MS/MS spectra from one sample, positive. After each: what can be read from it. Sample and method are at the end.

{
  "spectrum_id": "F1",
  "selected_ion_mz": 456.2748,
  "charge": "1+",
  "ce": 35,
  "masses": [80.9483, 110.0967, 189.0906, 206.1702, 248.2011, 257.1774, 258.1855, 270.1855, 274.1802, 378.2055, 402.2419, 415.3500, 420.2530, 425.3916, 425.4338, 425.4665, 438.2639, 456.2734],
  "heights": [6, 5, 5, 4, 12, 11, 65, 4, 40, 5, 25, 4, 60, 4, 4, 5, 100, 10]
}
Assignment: Composition C27H38NO5+; not identified further. Observed at 426 s.
Annotated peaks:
m/z 110.0967 C7H12N+
m/z 189.0906 C12H13O2+
m/z 248.2011 C16H26NO+
m/z 257.1774 C17H23NO+•
m/z 258.1855 C17H24NO+
m/z 270.1855 C18H24NO+
m/z 274.1802 C17H24NO2+
m/z 402.2419 C24H34O5+•
m/z 420.2530 C27H34NO3+
m/z 438.2639 C27H36NO4+
m/z 456.2734 precursor

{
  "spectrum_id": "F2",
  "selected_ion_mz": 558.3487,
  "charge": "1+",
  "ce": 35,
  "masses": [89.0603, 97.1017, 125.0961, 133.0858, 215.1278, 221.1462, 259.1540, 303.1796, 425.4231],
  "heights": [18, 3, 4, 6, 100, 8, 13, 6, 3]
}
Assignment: C25H52NO12+; most likely C25H48O12 as [M+NH4]+. No structure assigned. Observed at 428 s.
Annotated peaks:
m/z 89.0603 C4H9O2+
m/z 125.0961 C8H13O+
m/z 133.0858 C6H13O3+
m/z 215.1278 C11H19O4+
m/z 259.1540 C13H23O5+
Possible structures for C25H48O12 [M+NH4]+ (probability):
O=C(O)CCCCCCCC(=O)OCCOCCOCCOCCOCCOCCOCCOCCO (in silico) 13%
O=C(CCCCCCCC(=O)OCCOCCOCCOCCO)OCCOCCOCCOCCO (in silico) 9%
none of these 78%

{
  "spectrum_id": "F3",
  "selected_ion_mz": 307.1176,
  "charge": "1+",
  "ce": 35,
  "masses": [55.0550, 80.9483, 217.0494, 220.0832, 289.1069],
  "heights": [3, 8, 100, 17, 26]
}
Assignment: Ion formula probably C16H19O6+. Observed at 411 s.
Annotated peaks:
m/z 217.0494 C12H9O4+
m/z 289.1069 C16H17O5+
Possible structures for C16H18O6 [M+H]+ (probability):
Penithochromone A, O=C(O)CCCCCCc1cc(=O)c2c(O)cc(O)cc2o1 11%
none of these 89%

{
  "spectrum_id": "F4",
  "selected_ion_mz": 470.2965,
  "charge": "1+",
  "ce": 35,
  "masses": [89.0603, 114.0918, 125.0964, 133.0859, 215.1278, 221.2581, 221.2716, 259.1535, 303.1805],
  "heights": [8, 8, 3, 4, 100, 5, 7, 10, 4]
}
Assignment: C21H44NO10+; most likely C21H40O10 as [M+NH4]+. No structure assigned. Observed at 414 s.
Annotated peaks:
m/z 89.0603 C4H9O2+
m/z 215.1278 C11H19O4+
Possible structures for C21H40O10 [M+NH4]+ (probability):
O=C(O)CCCCCCCC(=O)OCCOCCOCCOCCOCCOCCO (in silico) 21%
none of these 79%

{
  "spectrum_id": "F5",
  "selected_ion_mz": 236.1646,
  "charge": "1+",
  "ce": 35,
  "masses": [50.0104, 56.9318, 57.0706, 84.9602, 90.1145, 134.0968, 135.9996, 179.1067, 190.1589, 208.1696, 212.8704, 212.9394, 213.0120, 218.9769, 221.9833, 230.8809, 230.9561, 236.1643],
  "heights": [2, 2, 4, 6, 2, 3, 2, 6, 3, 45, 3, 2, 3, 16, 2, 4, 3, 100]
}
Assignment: Composition C14H22NO2+; not identified further. Observed at 373 s.
Annotated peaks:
m/z 57.0706 C4H9+
m/z 134.0968 C9H12N+
m/z 179.1067 C11H15O2+
m/z 190.1589 C13H20N+
m/z 208.1696 C13H22NO+
m/z 236.1643 precursor
Possible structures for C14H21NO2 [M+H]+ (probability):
4,5-ditert-butylpyridine-2-carboxylic acid, CC(C)(C)c1cnc(C(=O)O)cc1C(C)(C)C 13%
5-octylpyridine-2-carboxylic acid, CCCCCCCCc1ccc(C(=O)O)nc1 4%
5-(3,4,4-trimethylpentyl)pyridine-2-carboxylic acid, CC(CCc1ccc(C(=O)O)nc1)C(C)(C)C 4%
none of these 79%

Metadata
Mass spectrometer: Thermo Q Exactive HF hybrid Orbitrap
This injection: run type: pooled QC; material: Phytoplankton
Title: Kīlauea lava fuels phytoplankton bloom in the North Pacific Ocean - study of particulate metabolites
